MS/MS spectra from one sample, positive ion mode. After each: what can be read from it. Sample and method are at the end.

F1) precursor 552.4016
411.382 [100] <C26H51O3+>, 380.387 [21] <C25H50NO+>, 412.380 [18] <C25H50NO3+>, 381.397 [11], 142.024 [8], 337.365 [8]
124.081 [8], 216.066 [8], 109.098 [8], 155.010 [8] <C3H8O5P+>
Call: Level 3: LPE 23:0 | C28H58NO7P | [M+H]+. RT = 522 s

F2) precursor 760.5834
184.073 [100] <C5H15NO4P+>, 437.194 [33], 185.077 [15], 209.140 [14] <C12H19NO2+•>, 215.130 [13] <C14H17NO+•>, 574.162 [12]
349.227 [12], 437.131 [11], 528.927 [11], 337.107 [10]
Call: Fragments are those of a phosphatidylcholine. Mass fits PC 34:1, C42H82NO8P, as [M+H]+. RT = 346 s

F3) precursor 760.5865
184.073 [100] <C5H15NO4P+>, 185.084 [17] <C12H11NO+•>, 249.063 [13], 119.088 [13], 254.206 [12], 648.629 [12]
452.715 [11], 344.254 [10], 760.579 [10] <C42H83NO8P+ precursor>, 340.282 [10] <C20H38NO3+>
Call: Fragments are those of a phosphatidylcholine. Mass fits PC 34:1, C42H82NO8P, as [M+H]+. RT = 343 s

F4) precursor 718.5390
184.072 [100] <C5H15NO4P+>, 577.522 [74] <C37H69O4+>, 578.517 [32] <C36H68NO4+>, 576.501 [22], 575.508 [19], 579.528 [15]
265.251 [13] <C18H33O+>, 319.224 [12] <C20H31O3+>, 309.293 [11], 239.239 [10]
Call: Ion formula C39H77NO8P+; adduct and structure open. RT = 410 s

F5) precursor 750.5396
184.072 [100] <C5H15NO4P+>, 185.077 [16], 186.071 [16], 361.266 [12], 138.059 [11], 211.157 [11]
387.282 [8], 117.077 [8], 275.184 [8], 362.279 [8]
Call: Formula only (level 4): ion C43H77NO7P+; adduct uncertain. RT = 437 s

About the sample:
Source given for the study: Pseudomonas aeruginosa group
Instrument: maXis
Setting: pH 6.5
Health: cystic fibrosis
Material: sputum culture in artificial CF medium
Data set: WinCF pH Experiments
Tags: cystic fibrosis
